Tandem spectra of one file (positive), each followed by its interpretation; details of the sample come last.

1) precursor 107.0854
91.0541   100 "C7H7+ (CH4 lost)"
65.0387   41 "C5H5+ (C3H6 lost)"
77.0381   16 "C6H5+ (C2H6 lost)"
105.0680   14
80.0503   13
79.0531   10 "C6H7+ (C2H4 lost)"
53.0382   9 "C4H5+ (C4H6 lost)"
62.9808   6
62.9629   4
92.0611   4
105.0521   3
Interpretation: The ion is C8H11+. Confidence 1.00.

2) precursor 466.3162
412.2829   100 "C26H38NO3+ (3 H2O lost)"
430.2930   61 "C26H40NO4+ (2 H2O lost)"
337.2513   46 "C24H33O+"
413.2851   21
319.2415   21 "C24H31+"
76.0395   20 "C2H6NO2+"
227.1418   14 "C16H19O+"
158.0806   14 "C7H12NO3+"
85.0655   9
431.2978   9
209.1326   8 "C16H17+"
338.2559   7
225.1600   7
199.1460   7
159.1172   6 "C12H15+"
231.1740   6
316.1893   6
241.1922   6
215.1752   6
318.2054   5
211.1452   5
241.1587   5
Interpretation: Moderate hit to glycocholic acid, CC(CCC(=O)NCC(=O)O)C1CCC2C3C(O)CC4CC(O)CCC4(C)C3CC(O)C12C; C26H43NO6 as [M+H]+. The formula is firmer than the structure. (Steroids and steroid derivatives). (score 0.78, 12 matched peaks).

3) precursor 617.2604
617.2590   100 "C33H37N4O8+ (precursor)"
299.1373   76 "C17H19N2O3+"
301.1170   14 "C16H17N2O4+"
300.1333   11 "C16H18N3O3+"
303.1336   6 "C16H19N2O4+"
297.1232   4 "C17H17N2O3+"
427.1468   4 "C22H23N2O7+"
253.1316   4
283.1105   3 "C21H15O+"
582.2291   3
317.1455   3
422.1808   2
241.0954   2
Interpretation: C33H37N4O8+; most likely C33H36N4O8 as [M+H]+. No structure assigned. Class: Tetrapyrroles and derivatives. Confidence 0.92.
Candidates for C33H36N4O8 [M+H]+, with the chance of each: 0.06 C=CC1=C(C)C(=Cc2[nH]c(Cc3[nH]c(C=C4NC(=O)C(C)C4=CC(=O)O)c(C)c3CCC(=O)O)c(CCC(=O)O)c2C)NC1=O (in silico); 0.05 CC(=O)c1c(O)[nH]c(C=C2N=C(CC3=NC(=Cc4[nH]c(O)c(C(C)=O)c4C)C(C)=C3CCC(=O)O)C(CCC(=O)O)=C2C)c1C; 0.03 C=CC1=C(C)C(=O)NC1=Cc1[nH]c(Cc2[nH]c(C=C3NC(=O)C(CC(=O)O)=C3C)c(C)c2CCC(=O)O)c(CCC(=O)O)c1C (in silico); 0.86 none of these

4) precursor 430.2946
412.2838   100 "C26H38NO3+ (H2O lost)"
337.2519   83 "C24H33O+ (C2H7NO3 lost)"
158.0805   46 "C7H12NO3+"
430.2918   41 "C26H40NO4+ (precursor)"
76.0392   40 "C2H6NO2+"
319.2417   34 "C24H31+"
147.1165   28 "C11H15+"
199.1448   24
225.1640   22 "C17H21+"
213.1647   20
185.1304   19
211.1482   18 "C16H19+"
227.1422   17 "C16H19O+"
229.1574   13 "C16H21O+"
161.1347   13
241.1567   12
231.1690   12
320.2470   11
241.1926   11
413.2853   11
159.1164   11 "C12H15+"
304.1892   11 "C18H26NO3+"
Interpretation: The ion is C26H40NO4+. Class: Steroids and steroid derivatives. Confidence 1.00.

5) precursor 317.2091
121.1013   100 "C9H13+"
203.1786   58 "C15H23+"
95.0845   51 "C7H11+"
119.0837   47
147.1151   43
81.0701   43 "C6H9+"
187.1460   40
317.2092   39 "C20H29O3+ (precursor)"
97.1004   37 "C7H13+"
135.1161   35 "C10H15+"
135.0799   34 "C9H11O+"
189.1610   34
299.1979   34
123.1165   32 "C9H15+"
133.1003   31 "C10H13+"
107.0854   31 "C8H11+"
127.0368   29
155.0825   28
173.1328   28 "C13H17+"
109.1007   27 "C8H13+"
149.1324   27 "C11H17+"
243.1341   26
Interpretation: The ion is C20H29O3+. Confidence 1.00.

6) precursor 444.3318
444.3303   100 "C24H46NO6+ (precursor)"
283.2258   23 "C17H31O3+"
85.0290   12 "C4H5O2+"
60.0811   10 "C3H10N+"
305.1197   7
265.2122   4
237.2235   4
367.2449   3
219.2081   3
95.0839   3
269.1865   3
109.0994   2
72.0799   2 "C4H10N+"
123.1176   2
57.0695   2 "C4H9+"
69.0695   2 "C5H9+"
97.0998   2
89.0604   2
284.2258   2
139.1081   2
137.1296   2
283.1905   2 "C16H27O4+"
Interpretation: CAR 17:1;O2, C24H45NO6, [M+H]+; acylcarnitine by its class-specific fragments. Only the carbons, unsaturation and extra oxygens of the chain are known.

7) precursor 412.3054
412.3038   100 "C23H42NO5+ (precursor)"
85.0282   15 "C4H5O2+"
191.1770   14
60.0808   12 "C3H10N+"
121.0995   10
135.1152   9
209.1877   8
81.0697   8 "C6H9+"
107.0851   7 "C8H11+"
109.1007   6 "C8H13+"
95.0860   6 "C7H11+"
251.2001   5 "C16H27O2+"
145.0998   4
337.2473   4
97.0998   3
67.0551   3
353.2291   3
144.1017   3 "C7H14NO2+"
335.2164   3
319.2401   3
187.1496   3
85.0635   3
Interpretation: Level 3: CAR 16:2;O | C23H41NO5 | [M+H]+. The places of the oxygens and of any double bond are not determined.

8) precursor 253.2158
57.0704   100 "C4H9+"
141.0901   41 "C8H13O2+"
43.0548   32 "C3H7+"
55.0545   26 "C4H7+"
69.0699   24 "C5H9+"
209.1880   23
83.0862   23 "C6H11+"
135.1155   23
95.0859   22 "C7H11+"
81.0701   19 "C6H9+"
107.0848   18 "C8H11+"
153.1265   17 "C10H17O+"
109.1014   15 "C8H13+"
121.1026   13
111.0798   13 "C7H11O+"
113.0592   11 "C6H9O2+"
105.0716   8
167.1412   8
41.0391   8 "C3H5+"
98.9837   8
197.1527   8 "C12H21O2+ (C4H8 lost)"
253.2154   8 "C16H29O2+ (precursor)"
Interpretation: The ion is C16H29O2+. Confidence 1.00.
Candidates for C16H30O3 [M+H-H2O]+, with the chance of each: 0.11 9-Oxohexadecanoic acid, CCCCCCCC(=O)CCCCCCCC(=O)O; 0.89 none of these

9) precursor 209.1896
57.0700   100 "C4H9+"
43.0180   84 "C2H3O+"
95.0855   78 "C7H11+"
43.0550   57 "C3H7+"
209.1896   56 "C14H25O+ (precursor)"
55.0548   55 "C4H7+"
125.0955   54 "C8H13O+ (C6H12 lost)"
153.1268   53 "C10H17O+ (C4H8 lost)"
107.0848   48 "C8H11+"
109.1009   42 "C8H13+"
69.0696   41 "C5H9+"
135.1165   40 "C10H15+ (C4H10O lost)"
111.0810   37 "C7H11O+ (C7H14 lost)"
83.0853   35 "C6H11+"
59.0493   34 "C3H7O+"
121.1003   29 "C9H13+ (C5H12O lost)"
167.1418   21 "C11H19O+ (C3H6 lost)"
97.0645   21 "C6H9O+"
93.0705   19 "C7H9+"
41.0386   17 "C3H5+"
81.0699   16 "C6H9+"
97.1015   13 "C7H13+"
Interpretation: The ion is C14H25O+. Confidence 1.00.

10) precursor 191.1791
135.1163   100 "C10H15+ (C4H8 lost)"
107.0853   61 "C8H11+ (C6H12 lost)"
93.0700   45 "C7H9+ (C7H14 lost)"
119.0854   42 "C9H11+ (C5H12 lost)"
121.1011   40 "C9H13+ (C5H10 lost)"
91.0543   36 "C7H7+"
55.0546   28 "C4H7+"
105.0692   20 "C8H9+ (C6H14 lost)"
69.0704   20 "C5H9+"
79.0544   20 "C6H7+"
83.0856   18 "C6H11+"
77.0381   18 "C6H5+"
43.0546   17 "C3H7+"
41.0388   16 "C3H5+"
133.1007   14 "C10H13+ (C4H10 lost)"
57.0699   9 "C4H9+"
149.1319   9 "C11H17+ (C3H6 lost)"
95.0850   8 "C7H11+ (C7H12 lost)"
109.1011   7 "C8H13+ (C6H10 lost)"
120.0924   7
81.0698   7 "C6H9+"
117.0702   5
Interpretation: The ion is C14H23+. Confidence 1.00.

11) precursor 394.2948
394.2941   100 "C23H40NO4+ (precursor)"
85.0283   83 "C4H5O2+"
60.0811   22 "C3H10N+"
93.0698   12 "C7H9+"
95.0853   9 "C7H11+"
67.0544   9 "C5H7+"
81.0699   8 "C6H9+"
144.1010   8 "C7H14NO2+"
107.0855   8 "C8H11+"
79.0543   7 "C6H7+"
69.0701   6 "C5H9+"
191.1785   6 "C14H23+"
121.0998   6
157.0482   5 "C7H9O4+"
109.1015   5 "C8H13+"
135.0806   4 "C9H11O+"
131.0845   4 "C10H11+"
91.0543   4 "C7H7+"
215.1787   4 "C16H23+"
83.0857   3
135.1154   3
149.1310   3
Interpretation: The ion is C23H40NO4+. Class: Fatty Acyls. Confidence 1.00.

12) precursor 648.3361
648.3336   100 "C32H51NNaO11+ (precursor)"
472.3026   24 "C26H43NNaO5+"
473.3058   3
454.2881   1
Interpretation: C32H51NNaO11+; most likely C32H51NO11 as [M+Na]+. No structure assigned. Class: Steroids and steroid derivatives. Confidence 0.97.
Candidates for C32H51NO11 [M+Na]+, with the chance of each: 0.14 Glycochenodeoxycholic acid 3-glucuronide, CC(CCC(=O)NCC(=O)O)C1CCC2C3C(O)CC4CC(OC5OC(C(=O)O)C(O)C(O)C5O)CCC4(C)C3CCC12C; 0.10 CC(CCC(=O)NCC(=O)O)C1CCC2C3CCC4CC(OC5OC(C(=O)O)C(O)C(O)C5O)CCC4(C)C3CC(O)C12C (in silico); 0.76 none of these

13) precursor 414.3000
339.2677   100 "C24H35O+ (C2H5NO2 lost)"
76.0395   78 "C2H6NO2+"
158.0808   66 "C7H12NO3+"
321.2577   64 "C24H33+ (C2H7NO3 lost)"
201.1650   59
215.1787   57 "C16H23+"
107.0850   47 "C8H11+"
161.1318   39 "C12H17+"
147.1159   39 "C11H15+"
119.0848   34 "C9H11+"
149.1314   27 "C11H17+"
211.1480   23 "C16H19+"
123.1161   22 "C9H15+"
163.1113   22 "C11H15O+"
135.1154   21
227.1760   20
266.1721   19
332.2189   19
238.1436   19 "C13H20NO3+"
121.0998   18
212.1250   18
213.1638   18 "C16H21+"
Interpretation: The ion is C26H40NO3+. Class: Steroids and steroid derivatives. Confidence 1.00.

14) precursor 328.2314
69.0699   100 "C5H9+"
157.1045   87 "C9H17S+"
135.1159   87 "C10H15+"
81.0703   80 "C6H9+"
93.0698   75 "C7H9+"
87.0260   73 "C4H7S+"
67.0548   72 "C5H7+"
98.9843   69
107.0857   66 "C8H11+"
121.1013   55 "C9H13+"
311.2009   52
149.0940   51
191.1797   49 "C14H23+"
311.1638   48
97.1025   47
135.0789   46
101.0403   46
119.0848   43 "C9H11+"
85.0100   43 "C4H5S+"
95.0852   42 "C7H11+"
199.0750   42
109.1006   42 "C8H13+"
Interpretation: The ion is C18H34NO2S+. Confidence 0.94.

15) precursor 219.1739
219.1736   100 "C15H23O+ (precursor)"
119.0857   49 "C9H11+"
203.1427   47 "C14H19O+ (CH4 lost)"
133.1006   20 "C10H13+ (C5H10O lost)"
105.0688   8 "C8H9+"
81.0701   7 "C6H9+"
55.0547   7 "C4H7+"
91.0547   6 "C7H7+"
185.1315   5 "C14H17+ (CH6O lost)"
161.1303   4
188.1195   4
143.0850   3
159.1165   3 "C12H15+ (C3H8O lost)"
161.0951   3 "C11H13O+ (C4H10 lost)"
84.9968   3
147.1147   3
57.0704   3 "C4H9+"
187.1124   3
121.1009   3 "C9H13+ (C6H10O lost)"
142.0777   2
129.0237   2
155.0812   2
Interpretation: The ion is C15H23O+. Class: Benzene and substituted derivatives. Confidence 1.00.

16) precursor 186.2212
186.2208   100 "C12H28N+ (precursor)"
130.1591   84 "C8H20N+ (C4H8 lost)"
57.0701   67 "C4H9+"
74.0964   27 "C4H12N+"
55.0181   5
128.0542   4
72.9371   3
126.9480   3
140.1433   3
69.0701   3
127.9540   3
86.9761   3
112.9001   3
Interpretation: The ion is C12H28N+. Class: Organonitrogen compounds. Confidence 1.00.

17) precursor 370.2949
85.0282   100 "C4H5O2+"
370.2943   55 "C21H40NO4+ (precursor)"
60.0807   14 "C3H10N+"
311.2186   6
191.1780   4 "C14H23+"
209.1908   4
Interpretation: Level 3: CAR 14:1 | C21H39NO4 | [M+H]+.

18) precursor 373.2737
355.2621   100 "C24H35O2+ (H2O lost)"
159.1164   28 "C12H15+"
173.1313   22 "C13H17+"
105.0689   19 "C8H9+"
133.1015   14 "C10H13+"
161.1301   13
81.0703   13 "C6H9+"
145.1008   13 "C11H13+"
373.2687   13 "C24H37O3+ (precursor)"
313.2132   12
135.1154   12
213.1615   9
314.2394   8
263.1765   8
95.0862   8 "C7H11+"
83.0864   8
160.1192   7
57.0690   7 "C4H9+"
337.2485   7
147.1157   7 "C11H15+"
356.2620   7
131.0848   7 "C10H11+"
Interpretation: The ion is C24H37O3+. Class: Steroids and steroid derivatives. Confidence 1.00.

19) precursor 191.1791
91.0540   100 "C7H7+"
107.0850   92 "C8H11+ (C6H12 lost)"
93.0693   78 "C7H9+ (C7H14 lost)"
55.0544   69 "C4H7+"
119.0855   69 "C9H11+ (C5H12 lost)"
135.1160   64 "C10H15+ (C4H8 lost)"
105.0697   53 "C8H9+ (C6H14 lost)"
77.0382   43 "C6H5+"
69.0699   41 "C5H9+"
79.0540   36 "C6H7+"
133.0999   32 "C10H13+ (C4H10 lost)"
41.0389   32 "C3H5+"
43.0544   31 "C3H7+"
57.0698   25 "C4H9+"
81.0692   23 "C6H9+"
83.0850   17 "C6H11+"
121.0997   15
95.0855   14 "C7H11+ (C7H12 lost)"
120.0922   11 "C9H12+•"
67.0542   10 "C5H7+"
149.1300   8
106.0778   8
Interpretation: The ion is C14H23+. Possibly formed in the source. Confidence 1.00.

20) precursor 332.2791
135.1163   100 "C10H15+"
95.0854   54 "C7H11+"
153.1268   32 "C10H17O+"
109.1007   29 "C8H13+"
121.1004   27 "C9H13+"
57.0702   24 "C4H9+"
83.0854   21 "C6H11+"
107.0854   19 "C8H11+"
191.1777   18
97.0647   18 "C6H9O+"
43.0182   16 "C2H3O+"
69.0696   14 "C5H9+"
149.1316   12 "C11H17+"
93.0692   11 "C7H9+"
125.0956   11 "C8H13O+"
59.0495   10 "C3H7O+"
43.0546   7 "C3H7+"
45.0337   7 "C2H5O+"
97.1014   6 "C7H13+"
71.0855   6 "C5H11+"
151.1466   5
209.1896   5
Interpretation: C18H38NO4+; most likely C18H34O4 as [M+NH4]+. No structure assigned. Confidence 0.88.
Candidates for C18H34O4 [M+NH4]+, with the chance of each: 0.29 CC(C)CC(C)(C#CC(C)(CC(C)C)OCCO)OCCO; 0.71 none of these

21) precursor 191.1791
91.0542   100 "C7H7+"
107.0856   85 "C8H11+ (C6H12 lost)"
135.1165   73 "C10H15+ (C4H8 lost)"
119.0848   67 "C9H11+ (C5H12 lost)"
43.0547   66 "C3H7+"
93.0696   62 "C7H9+ (C7H14 lost)"
55.0547   62 "C4H7+"
105.0701   52 "C8H9+ (C6H14 lost)"
121.1010   48 "C9H13+ (C5H10 lost)"
77.0386   38 "C6H5+"
69.0698   34 "C5H9+"
41.0392   30 "C3H5+"
79.0542   28 "C6H7+"
83.0860   24 "C6H11+"
120.0930   23 "C9H12+•"
133.1007   21 "C10H13+ (C4H10 lost)"
149.1313   19 "C11H17+ (C3H6 lost)"
57.0700   16 "C4H9+"
67.0545   11 "C5H7+"
81.0698   10 "C6H9+"
109.1007   10 "C8H13+ (C6H10 lost)"
148.1242   9
Interpretation: The ion is C14H23+. Possibly formed in the source. Confidence 1.00.

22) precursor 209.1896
57.0704   100 "C4H9+"
95.0858   67 "C7H11+"
43.0184   67 "C2H3O+"
43.0550   62 "C3H7+"
209.1900   51 "C14H25O+ (precursor)"
125.0965   47 "C8H13O+ (C6H12 lost)"
59.0497   43 "C3H7O+"
107.0856   43 "C8H11+"
135.1166   42 "C10H15+ (C4H10O lost)"
109.1014   42 "C8H13+"
83.0857   42 "C6H11+"
153.1272   41 "C10H17O+ (C4H8 lost)"
69.0700   40 "C5H9+"
67.0540   27 "C5H7+"
97.0643   24 "C6H9O+"
55.0542   24 "C4H7+"
111.0808   23 "C7H11O+ (C7H14 lost)"
121.1008   20 "C9H13+ (C5H12O lost)"
81.0704   18 "C6H9+"
167.1416   18
83.0491   18 "C5H7O+"
93.0706   17 "C7H9+"
Interpretation: The ion is C14H25O+. Confidence 1.00.

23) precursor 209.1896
57.0702   100 "C4H9+"
95.0857   79 "C7H11+"
43.0184   66 "C2H3O+"
125.0961   53 "C8H13O+ (C6H12 lost)"
135.1167   47 "C10H15+ (C4H10O lost)"
109.1014   44 "C8H13+"
153.1265   44 "C10H17O+ (C4H8 lost)"
209.1889   40 "C14H25O+ (precursor)"
43.0546   39 "C3H7+"
107.0855   36 "C8H11+"
69.0700   35 "C5H9+"
55.0542   35 "C4H7+"
59.0497   33 "C3H7O+"
83.0858   33 "C6H11+"
111.0800   29 "C7H11O+ (C7H14 lost)"
121.1001   28 "C9H13+ (C5H12O lost)"
97.0657   24
81.0700   21 "C6H9+"
41.0394   14 "C3H5+"
45.0344   14
67.0549   14 "C5H7+"
93.0695   12 "C7H9+"
Interpretation: The ion is C14H25O+. Confidence 1.00.

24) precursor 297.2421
135.1163   100 "C10H15+"
45.0341   91 "C2H5O+"
107.0855   31 "C8H11+"
121.1007   24 "C9H13+"
109.1010   24 "C8H13+"
209.1898   21 "C14H25O+ (C4H8O2 lost)"
57.0696   21 "C4H9+"
125.0940   20
83.0856   19 "C6H11+"
55.0544   17 "C4H7+"
95.0852   16 "C7H11+"
153.1262   16 "C10H17O+"
93.0691   15 "C7H9+"
97.1006   15 "C7H13+"
89.0599   15
149.1302   14
43.0544   12 "C3H7+"
191.1794   12 "C14H23+"
81.0695   11 "C6H9+"
69.0706   10 "C5H9+"
123.1172   10 "C9H15+"
97.0641   9 "C6H9O+"
Interpretation: The ion is C18H33O3+. Confidence 0.99.

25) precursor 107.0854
91.0542   100 "C7H7+ (CH4 lost)"
65.0390   45 "C5H5+ (C3H6 lost)"
105.0702   19
79.0539   18 "C6H7+ (C2H4 lost)"
77.0384   15 "C6H5+ (C2H6 lost)"
45.0336   11
92.0614   9
67.0548   5 "C5H7+ (C3H4 lost)"
107.0839   4
55.0544   4
41.0388   4
89.0375   3
Interpretation: The ion is C8H11+. Confidence 1.00. May be an in-source fragment of scan 23.

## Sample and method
Organism or sample type: Homo sapiens
Acquired on: 6545 Q-TOF LC/MS
Dataset: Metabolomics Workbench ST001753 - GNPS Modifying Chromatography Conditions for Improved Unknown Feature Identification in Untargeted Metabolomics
